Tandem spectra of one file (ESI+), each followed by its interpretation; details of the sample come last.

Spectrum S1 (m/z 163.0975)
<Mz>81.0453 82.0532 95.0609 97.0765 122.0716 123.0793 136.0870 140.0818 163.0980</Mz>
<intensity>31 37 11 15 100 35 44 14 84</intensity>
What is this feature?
Composition C8H11N4+; not identified further. tR 11.1 min.
Peaks: m/z 163.0980 C8H11N4+ (precursor) | m/z 136.0870 C7H10N3+ (loss of HCN) | m/z 122.0716 C6H8N3+ (loss of C2H3N) | m/z 97.0765 C5H9N2+ (loss of C3H2N2) | m/z 95.0609 C5H7N2+ (loss of C3H4N2) | m/z 81.0453 C4H5N2+ (loss of C4H6N2)

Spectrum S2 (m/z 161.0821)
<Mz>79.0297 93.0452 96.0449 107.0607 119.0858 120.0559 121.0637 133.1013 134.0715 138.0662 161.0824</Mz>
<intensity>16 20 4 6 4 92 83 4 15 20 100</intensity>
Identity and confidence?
Composition C8H9N4+; not identified further. tR 11.1 min.
Peaks: m/z 161.0824 C8H9N4+ (precursor) | m/z 134.0715 C7H8N3+ (loss of HCN) | m/z 121.0637 C6H7N3+• | m/z 120.0559 C6H6N3+ (loss of C2H3N) | m/z 107.0607 C6H7N2+ (loss of C2H2N2) | m/z 93.0452 C5H5N2+ (loss of C3H4N2) | m/z 79.0297 C4H3N2+ (loss of C4H6N2)

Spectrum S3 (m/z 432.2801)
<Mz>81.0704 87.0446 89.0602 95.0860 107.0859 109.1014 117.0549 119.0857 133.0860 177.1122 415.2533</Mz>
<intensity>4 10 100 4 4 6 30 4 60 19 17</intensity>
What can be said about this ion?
[M+NH4]+ of C18H38O10: Nonaethylene glycol, OCCOCCOCCOCCOCCOCCOCCOCCOCCO, or an isomer much like it. Likely class: Organooxygen compounds. tR 11.1 min.
Possible structures for C18H38O10 [M+NH4]+ (probability): Nonaethylene glycol, OCCOCCOCCOCCOCCOCCOCCOCCOCCO (42%) | something else (58%)
Peaks: m/z 177.1122 C8H17O4+ | m/z 119.0857 C9H11+ | m/z 117.0549 C5H9O3+ | m/z 109.1014 C8H13+ | m/z 107.0859 C8H11+ | m/z 95.0860 C7H11+ | m/z 89.0602 C4H9O2+ | m/z 87.0446 C4H7O2+ | m/z 81.0704 C6H9+

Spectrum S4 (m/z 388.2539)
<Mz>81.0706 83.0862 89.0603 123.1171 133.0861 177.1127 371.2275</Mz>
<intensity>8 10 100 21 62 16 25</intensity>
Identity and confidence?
[M+NH4]+ of C16H34O9: Octaethylene glycol, OCCOCCOCCOCCOCCOCCOCCOCCO, or an isomer much like it. Likely class: Organooxygen compounds. tR 11.3 min.
Possible structures for C16H34O9 [M+NH4]+ (probability): Octaethylene glycol, OCCOCCOCCOCCOCCOCCOCCOCCO (44%) | something else (56%)
Peaks: m/z 371.2275 C16H35O9+ (loss of NH3) | m/z 177.1127 C8H17O4+ | m/z 123.1171 C9H15+ | m/z 89.0603 C4H9O2+ | m/z 83.0862 C6H11+ | m/z 81.0706 C6H9+

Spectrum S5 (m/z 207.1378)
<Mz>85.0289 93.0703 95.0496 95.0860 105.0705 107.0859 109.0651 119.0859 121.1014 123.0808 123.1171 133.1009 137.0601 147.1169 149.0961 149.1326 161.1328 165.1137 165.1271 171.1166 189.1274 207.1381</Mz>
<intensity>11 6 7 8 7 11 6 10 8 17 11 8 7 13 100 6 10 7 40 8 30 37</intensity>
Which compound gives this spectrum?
Composition C13H19O2+; not identified further. tR 11.0 min.
Peaks: m/z 207.1381 C13H19O2+ (precursor) | m/z 189.1274 C13H17O+ (loss of H2O) | m/z 171.1166 C13H15+ (loss of 2 H2O) | m/z 165.1271 C11H17O+ (loss of C2H2O) | m/z 161.1328 C12H17+ (loss of CH2O2) | m/z 149.1326 C11H17+ (loss of C2H2O2) | m/z 147.1169 C11H15+ (loss of C2H4O2) | m/z 137.0601 C8H9O2+ (loss of C5H10) | m/z 123.1171 C9H15+ (loss of C4H4O2) | m/z 119.0859 C9H11+ (loss of C4H8O2) | m/z 109.0651 C7H9O+ (loss of C6H10O) | m/z 107.0859 C8H11+ | m/z 105.0705 C8H9+ | m/z 95.0860 C7H11+ | m/z 95.0496 C6H7O+ | m/z 93.0703 C7H9+ | m/z 85.0289 C4H5O2+

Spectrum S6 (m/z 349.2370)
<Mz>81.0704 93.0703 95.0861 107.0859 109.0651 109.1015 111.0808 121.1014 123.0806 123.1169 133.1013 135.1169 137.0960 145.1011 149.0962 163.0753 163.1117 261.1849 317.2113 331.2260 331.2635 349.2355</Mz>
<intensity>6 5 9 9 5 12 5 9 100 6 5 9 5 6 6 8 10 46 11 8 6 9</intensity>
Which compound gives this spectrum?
Composition C21H33O4+; not identified further. tR 10.9 min.
Peaks: m/z 349.2355 C21H33O4+ (precursor) | m/z 317.2113 C20H29O3+ (loss of CH4O) | m/z 261.1849 C17H25O2+ (loss of C4H8O2) | m/z 163.1117 C11H15O+ | m/z 163.0753 C10H11O2+ | m/z 135.1169 C10H15+ | m/z 123.1169 C9H15+ | m/z 111.0808 C7H11O+ | m/z 109.1015 C8H13+ | m/z 109.0651 C7H9O+ | m/z 107.0859 C8H11+ | m/z 95.0861 C7H11+ | m/z 93.0703 C7H9+ | m/z 81.0704 C6H9+

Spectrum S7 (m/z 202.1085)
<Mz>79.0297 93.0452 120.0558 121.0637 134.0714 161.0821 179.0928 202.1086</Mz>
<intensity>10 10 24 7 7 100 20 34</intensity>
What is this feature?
Composition C10H12N5+; not identified further. tR 11.2 min.
Peaks: m/z 202.1086 C10H12N5+ (precursor) | m/z 161.0821 C8H9N4+ (loss of C2H3N) | m/z 134.0714 C7H8N3+ (loss of C3H4N2) | m/z 120.0558 C6H6N3+ (loss of C4H6N2) | m/z 93.0452 C5H5N2+ | m/z 79.0297 C4H3N2+

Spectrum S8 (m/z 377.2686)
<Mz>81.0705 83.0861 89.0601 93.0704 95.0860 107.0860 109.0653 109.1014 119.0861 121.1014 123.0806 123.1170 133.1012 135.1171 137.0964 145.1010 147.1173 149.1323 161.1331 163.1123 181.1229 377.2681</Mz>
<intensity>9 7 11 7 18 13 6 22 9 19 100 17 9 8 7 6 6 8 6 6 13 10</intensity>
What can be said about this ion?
Best ion formula, uncertain: C23H37O4+. tR 11.0 min.
Peaks: m/z 377.2681 C23H37O4+ (precursor) | m/z 181.1229 C11H17O2+ | m/z 163.1123 C11H15O+ | m/z 161.1331 C12H17+ | m/z 149.1323 C11H17+ | m/z 147.1173 C11H15+ | m/z 135.1171 C10H15+ | m/z 123.1170 C9H15+ | m/z 119.0861 C9H11+ | m/z 109.1014 C8H13+ | m/z 109.0653 C7H9O+ | m/z 107.0860 C8H11+ | m/z 95.0860 C7H11+ | m/z 93.0704 C7H9+ | m/z 83.0861 C6H11+ | m/z 81.0705 C6H9+

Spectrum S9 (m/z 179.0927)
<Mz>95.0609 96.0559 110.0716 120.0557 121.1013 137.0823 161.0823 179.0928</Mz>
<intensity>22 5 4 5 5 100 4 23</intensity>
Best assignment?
Composition C8H11N4O+; not identified further. tR 11.2 min.
Peaks: m/z 179.0928 C8H11N4O+ (precursor) | m/z 161.0823 C8H9N4+ (loss of H2O) | m/z 137.0823 C6H9N4+ (loss of C2H2O) | m/z 120.0557 C6H6N3+ (loss of C2H5NO) | m/z 110.0716 C5H8N3+ (loss of C3H3NO) | m/z 96.0559 C4H6N3+ (loss of C4H5NO) | m/z 95.0609 C5H7N2+ (loss of C3H4N2O)

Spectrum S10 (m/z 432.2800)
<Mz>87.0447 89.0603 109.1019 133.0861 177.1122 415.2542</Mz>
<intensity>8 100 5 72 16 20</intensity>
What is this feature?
[M+NH4]+ of C18H38O10: Nonaethylene glycol, OCCOCCOCCOCCOCCOCCOCCOCCOCCO, or an isomer much like it. Likely class: Organooxygen compounds. tR 11.3 min.
Possible structures for C18H38O10 [M+NH4]+ (probability): Nonaethylene glycol, OCCOCCOCCOCCOCCOCCOCCOCCOCCO (43%) | something else (57%)
Peaks: m/z 415.2542 C18H39O10+ (loss of NH3) | m/z 177.1122 C8H17O4+ | m/z 109.1019 C8H13+ | m/z 89.0603 C4H9O2+ | m/z 87.0447 C4H7O2+

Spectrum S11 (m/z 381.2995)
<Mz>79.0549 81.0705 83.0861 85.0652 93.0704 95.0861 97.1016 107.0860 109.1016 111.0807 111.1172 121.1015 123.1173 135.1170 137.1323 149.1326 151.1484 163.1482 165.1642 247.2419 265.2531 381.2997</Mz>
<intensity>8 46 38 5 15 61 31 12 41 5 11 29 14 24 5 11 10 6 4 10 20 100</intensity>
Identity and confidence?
Composition C23H41O4+; not identified further. Likely class: Glycerolipids. tR 11.3 min.
Peaks: m/z 381.2997 C23H41O4+ (precursor) | m/z 265.2531 C18H33O+ | m/z 247.2419 C18H31+ | m/z 165.1642 C12H21+ | m/z 163.1482 C12H19+ | m/z 151.1484 C11H19+ | m/z 149.1326 C11H17+ | m/z 137.1323 C10H17+ | m/z 135.1170 C10H15+ | m/z 123.1173 C9H15+ | m/z 111.1172 C8H15+ | m/z 111.0807 C7H11O+ | m/z 109.1016 C8H13+ | m/z 107.0860 C8H11+ | m/z 97.1016 C7H13+ | m/z 95.0861 C7H11+ | m/z 93.0704 C7H9+ | m/z 85.0652 C5H9O+ | m/z 83.0861 C6H11+ | m/z 81.0705 C6H9+ | m/z 79.0549 C6H7+

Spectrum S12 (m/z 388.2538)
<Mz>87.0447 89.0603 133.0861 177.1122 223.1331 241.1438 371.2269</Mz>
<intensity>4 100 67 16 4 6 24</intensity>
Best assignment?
[M+NH4]+ of C16H34O9: Octaethylene glycol, OCCOCCOCCOCCOCCOCCOCCOCCO, or an isomer much like it. Likely class: Organooxygen compounds. tR 11.2 min.
Possible structures for C16H34O9 [M+NH4]+ (probability): Octaethylene glycol, OCCOCCOCCOCCOCCOCCOCCOCCO (44%) | something else (56%)
Peaks: m/z 241.1438 C13H21O4+ | m/z 177.1122 C8H17O4+ | m/z 89.0603 C4H9O2+ | m/z 87.0447 C4H7O2+

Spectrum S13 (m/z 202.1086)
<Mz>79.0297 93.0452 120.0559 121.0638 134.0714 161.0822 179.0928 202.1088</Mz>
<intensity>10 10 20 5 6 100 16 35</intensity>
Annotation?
Composition C10H12N5+; not identified further. tR 11.3 min.
Peaks: m/z 202.1088 C10H12N5+ (precursor) | m/z 161.0822 C8H9N4+ (loss of C2H3N) | m/z 134.0714 C7H8N3+ (loss of C3H4N2) | m/z 120.0559 C6H6N3+ (loss of C4H6N2) | m/z 93.0452 C5H5N2+ | m/z 79.0297 C4H3N2+

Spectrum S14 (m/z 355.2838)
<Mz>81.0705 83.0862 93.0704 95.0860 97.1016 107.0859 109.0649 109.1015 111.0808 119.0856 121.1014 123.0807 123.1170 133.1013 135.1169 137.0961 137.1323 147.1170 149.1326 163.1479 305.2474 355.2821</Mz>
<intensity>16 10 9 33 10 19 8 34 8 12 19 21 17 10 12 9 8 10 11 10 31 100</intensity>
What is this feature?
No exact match. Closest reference: FA 20:2 ([M+H]+ 309.2788), shifted by +46.0055 (+CH2O2). So [M+H]+ of C21H38O4. The scaffold is a hypothesis. tR 10.9 min.
Peaks: m/z 355.2821 C21H39O4+ (precursor) | m/z 163.1479 C12H19+ | m/z 149.1326 C11H17+ | m/z 147.1170 C11H15+ | m/z 137.1323 C10H17+ | m/z 135.1169 C10H15+ | m/z 123.1170 C9H15+ | m/z 119.0856 C9H11+ | m/z 111.0808 C7H11O+ | m/z 109.1015 C8H13+ | m/z 109.0649 C7H9O+ | m/z 107.0859 C8H11+ | m/z 97.1016 C7H13+ | m/z 95.0860 C7H11+ | m/z 93.0704 C7H9+ | m/z 83.0862 C6H11+ | m/z 81.0705 C6H9+

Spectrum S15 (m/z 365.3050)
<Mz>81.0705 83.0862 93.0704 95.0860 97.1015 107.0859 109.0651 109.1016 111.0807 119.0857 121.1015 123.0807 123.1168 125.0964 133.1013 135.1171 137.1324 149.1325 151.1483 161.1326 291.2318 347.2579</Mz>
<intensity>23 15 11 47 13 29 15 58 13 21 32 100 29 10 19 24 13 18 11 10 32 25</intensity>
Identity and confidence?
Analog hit: MG 18:1 | [M+H-H2O]+ | delta +26.0157 | +C2H2. Ion formula C23H41O3+. Treat the relationship as a lead only. tR 11.0 min.
Peaks: m/z 161.1326 C12H17+ | m/z 151.1483 C11H19+ | m/z 149.1325 C11H17+ | m/z 137.1324 C10H17+ | m/z 135.1171 C10H15+ | m/z 125.0964 C8H13O+ | m/z 123.1168 C9H15+ | m/z 119.0857 C9H11+ | m/z 111.0807 C7H11O+ | m/z 109.1016 C8H13+ | m/z 107.0859 C8H11+ | m/z 97.1015 C7H13+ | m/z 95.0860 C7H11+ | m/z 93.0704 C7H9+ | m/z 83.0862 C6H11+ | m/z 81.0705 C6H9+

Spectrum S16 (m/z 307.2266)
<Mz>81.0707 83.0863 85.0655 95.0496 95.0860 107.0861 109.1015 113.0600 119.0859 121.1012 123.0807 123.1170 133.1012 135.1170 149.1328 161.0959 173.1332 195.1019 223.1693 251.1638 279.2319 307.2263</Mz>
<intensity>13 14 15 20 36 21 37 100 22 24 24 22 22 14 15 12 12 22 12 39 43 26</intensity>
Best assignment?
Composition C19H31O3+; not identified further. tR 11.1 min.
Peaks: m/z 307.2263 C19H31O3+ (precursor) | m/z 279.2319 C18H31O2+ (loss of CO) | m/z 223.1693 C14H23O2+ (loss of C5H8O) | m/z 195.1019 C11H15O3+ | m/z 173.1332 C13H17+ | m/z 161.0959 C11H13O+ | m/z 149.1328 C11H17+ | m/z 135.1170 C10H15+ | m/z 123.1170 C9H15+ | m/z 119.0859 C9H11+ | m/z 113.0600 C6H9O2+ | m/z 109.1015 C8H13+ | m/z 107.0861 C8H11+ | m/z 95.0860 C7H11+ | m/z 95.0496 C6H7O+ | m/z 85.0655 C5H9O+ | m/z 83.0863 C6H11+ | m/z 81.0707 C6H9+

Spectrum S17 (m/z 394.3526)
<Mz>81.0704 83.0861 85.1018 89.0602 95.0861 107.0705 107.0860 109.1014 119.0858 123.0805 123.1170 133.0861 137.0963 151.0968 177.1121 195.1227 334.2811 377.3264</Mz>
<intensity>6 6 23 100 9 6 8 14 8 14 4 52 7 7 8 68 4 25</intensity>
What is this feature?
C21H48NO5+; most likely C21H44O5 as [M+NH4]+. No structure assigned. Likely class: Organooxygen compounds. tR 11.0 min.
Possible structures for C21H44O5 [M+NH4]+ (probability): 2-[2-[2-(2-tridecoxyethoxy)ethoxy]ethoxy]ethanol, CCCCCCCCCCCCCOCCOCCOCCOCCO (13%) | 2-[2-[2-(2-tridecan-7-yloxyethoxy)ethoxy]ethoxy]ethanol, CCCCCCC(CCCCCC)OCCOCCOCCOCCO (6%) | CCCCCCCCCCCC(C)OCCOCCOCCOCCO (in silico) (4%) | something else (77%)
Peaks: m/z 377.3264 C21H45O5+ (loss of NH3) | m/z 195.1227 C8H19O5+ | m/z 151.0968 C6H15O4+ | m/z 123.1170 C9H15+ | m/z 119.0858 C9H11+ | m/z 109.1014 C8H13+ | m/z 107.0860 C8H11+ | m/z 107.0705 C4H11O3+ | m/z 95.0861 C7H11+ | m/z 85.1018 C6H13+ | m/z 83.0861 C6H11+ | m/z 81.0704 C6H9+

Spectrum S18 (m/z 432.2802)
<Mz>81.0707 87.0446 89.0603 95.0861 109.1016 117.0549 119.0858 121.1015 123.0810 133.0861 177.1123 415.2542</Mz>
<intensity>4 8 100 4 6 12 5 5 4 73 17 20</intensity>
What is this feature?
[M+NH4]+ of C18H38O10: Nonaethylene glycol, OCCOCCOCCOCCOCCOCCOCCOCCOCCO, or an isomer much like it. Likely class: Organooxygen compounds. tR 11.2 min.
Possible structures for C18H38O10 [M+NH4]+ (probability): Nonaethylene glycol, OCCOCCOCCOCCOCCOCCOCCOCCOCCO (42%) | something else (58%)
Peaks: m/z 415.2542 C18H39O10+ (loss of NH3) | m/z 177.1123 C8H17O4+ | m/z 119.0858 C9H11+ | m/z 117.0549 C5H9O3+ | m/z 109.1016 C8H13+ | m/z 95.0861 C7H11+ | m/z 89.0603 C4H9O2+ | m/z 87.0446 C4H7O2+ | m/z 81.0707 C6H9+

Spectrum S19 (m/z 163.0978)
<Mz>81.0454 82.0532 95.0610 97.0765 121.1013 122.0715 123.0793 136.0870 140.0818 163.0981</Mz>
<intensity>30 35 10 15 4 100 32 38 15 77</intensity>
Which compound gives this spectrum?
Composition C8H11N4+; not identified further. tR 11.0 min.
Peaks: m/z 163.0981 C8H11N4+ (precursor) | m/z 136.0870 C7H10N3+ (loss of HCN) | m/z 122.0715 C6H8N3+ (loss of C2H3N) | m/z 97.0765 C5H9N2+ (loss of C3H2N2) | m/z 95.0610 C5H7N2+ (loss of C3H4N2) | m/z 81.0454 C4H5N2+ (loss of C4H6N2)

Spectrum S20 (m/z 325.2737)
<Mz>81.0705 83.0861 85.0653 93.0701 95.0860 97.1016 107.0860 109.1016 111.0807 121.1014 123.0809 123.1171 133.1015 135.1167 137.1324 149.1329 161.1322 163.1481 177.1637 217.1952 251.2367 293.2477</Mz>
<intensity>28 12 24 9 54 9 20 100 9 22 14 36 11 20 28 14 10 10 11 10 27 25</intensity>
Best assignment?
Composition C20H37O3+; not identified further. tR 11.0 min.
Peaks: m/z 293.2477 C19H33O2+ (loss of CH4O) | m/z 251.2367 C17H31O+ (loss of C3H6O2) | m/z 177.1637 C13H21+ | m/z 163.1481 C12H19+ | m/z 161.1322 C12H17+ | m/z 149.1329 C11H17+ | m/z 137.1324 C10H17+ | m/z 135.1167 C10H15+ | m/z 123.1171 C9H15+ | m/z 111.0807 C7H11O+ | m/z 109.1016 C8H13+ | m/z 107.0860 C8H11+ | m/z 97.1016 C7H13+ | m/z 95.0860 C7H11+ | m/z 93.0701 C7H9+ | m/z 85.0653 C5H9O+ | m/z 83.0861 C6H11+ | m/z 81.0705 C6H9+

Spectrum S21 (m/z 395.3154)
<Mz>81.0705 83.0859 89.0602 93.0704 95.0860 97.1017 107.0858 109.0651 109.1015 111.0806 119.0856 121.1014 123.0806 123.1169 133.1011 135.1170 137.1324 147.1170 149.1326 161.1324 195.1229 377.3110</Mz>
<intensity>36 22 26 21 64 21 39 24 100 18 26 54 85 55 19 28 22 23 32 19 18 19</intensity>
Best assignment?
Composition C24H43O4+; not identified further. tR 10.9 min.
Peaks: m/z 161.1324 C12H17+ | m/z 149.1326 C11H17+ | m/z 147.1170 C11H15+ | m/z 137.1324 C10H17+ | m/z 135.1170 C10H15+ | m/z 123.1169 C9H15+ | m/z 119.0856 C9H11+ | m/z 111.0806 C7H11O+ | m/z 109.1015 C8H13+ | m/z 109.0651 C7H9O+ | m/z 107.0858 C8H11+ | m/z 97.1017 C7H13+ | m/z 95.0860 C7H11+ | m/z 93.0704 C7H9+ | m/z 83.0859 C6H11+ | m/z 81.0705 C6H9+

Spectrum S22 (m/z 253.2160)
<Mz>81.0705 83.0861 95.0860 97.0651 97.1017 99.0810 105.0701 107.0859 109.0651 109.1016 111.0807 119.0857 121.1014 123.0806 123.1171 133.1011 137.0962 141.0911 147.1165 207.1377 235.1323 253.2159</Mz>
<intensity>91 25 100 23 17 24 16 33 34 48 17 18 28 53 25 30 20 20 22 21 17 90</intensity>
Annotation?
Composition C16H29O2+; not identified further. tR 11.0 min.
Peaks: m/z 253.2159 C16H29O2+ (precursor) | m/z 141.0911 C8H13O2+ | m/z 123.1171 C9H15+ | m/z 119.0857 C9H11+ | m/z 111.0807 C7H11O+ | m/z 109.1016 C8H13+ | m/z 109.0651 C7H9O+ | m/z 107.0859 C8H11+ | m/z 105.0701 C8H9+ | m/z 99.0810 C6H11O+ | m/z 97.1017 C7H13+ | m/z 97.0651 C6H9O+ | m/z 95.0860 C7H11+ | m/z 83.0861 C6H11+ | m/z 81.0705 C6H9+

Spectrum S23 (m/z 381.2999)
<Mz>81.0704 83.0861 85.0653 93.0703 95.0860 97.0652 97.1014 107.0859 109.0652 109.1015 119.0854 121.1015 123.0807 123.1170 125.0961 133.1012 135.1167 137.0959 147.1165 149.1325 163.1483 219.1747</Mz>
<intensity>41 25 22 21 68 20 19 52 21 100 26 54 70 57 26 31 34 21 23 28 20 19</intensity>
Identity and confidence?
Composition C23H41O4+; not identified further. tR 11.0 min.
Peaks: m/z 219.1747 C15H23O+ | m/z 163.1483 C12H19+ | m/z 149.1325 C11H17+ | m/z 147.1165 C11H15+ | m/z 135.1167 C10H15+ | m/z 125.0961 C8H13O+ | m/z 123.1170 C9H15+ | m/z 119.0854 C9H11+ | m/z 109.1015 C8H13+ | m/z 109.0652 C7H9O+ | m/z 107.0859 C8H11+ | m/z 97.1014 C7H13+ | m/z 97.0652 C6H9O+ | m/z 95.0860 C7H11+ | m/z 93.0703 C7H9+ | m/z 85.0653 C5H9O+ | m/z 83.0861 C6H11+ | m/z 81.0704 C6H9+

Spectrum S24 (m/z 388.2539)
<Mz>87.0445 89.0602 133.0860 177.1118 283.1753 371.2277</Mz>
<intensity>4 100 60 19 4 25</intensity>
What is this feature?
[M+NH4]+ of C16H34O9: Octaethylene glycol, OCCOCCOCCOCCOCCOCCOCCOCCO, or an isomer much like it. Likely class: Organooxygen compounds. tR 11.1 min.
Possible structures for C16H34O9 [M+NH4]+ (probability): Octaethylene glycol, OCCOCCOCCOCCOCCOCCOCCOCCO (45%) | something else (55%)
Peaks: m/z 371.2277 C16H35O9+ (loss of NH3) | m/z 283.1753 C12H27O7+ | m/z 177.1118 C8H17O4+ | m/z 89.0602 C4H9O2+ | m/z 87.0445 C4H7O2+

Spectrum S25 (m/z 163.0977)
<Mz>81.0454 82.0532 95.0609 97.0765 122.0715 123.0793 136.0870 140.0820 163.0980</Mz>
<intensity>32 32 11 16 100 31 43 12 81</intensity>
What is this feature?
Composition C8H11N4+; not identified further. tR 11.2 min.
Peaks: m/z 163.0980 C8H11N4+ (precursor) | m/z 136.0870 C7H10N3+ (loss of HCN) | m/z 122.0715 C6H8N3+ (loss of C2H3N) | m/z 97.0765 C5H9N2+ (loss of C3H2N2) | m/z 95.0609 C5H7N2+ (loss of C3H4N2) | m/z 81.0454 C4H5N2+ (loss of C4H6N2)

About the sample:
Source given for the study: environmental samples
Mass spectrometer: Q Exactive
Sample: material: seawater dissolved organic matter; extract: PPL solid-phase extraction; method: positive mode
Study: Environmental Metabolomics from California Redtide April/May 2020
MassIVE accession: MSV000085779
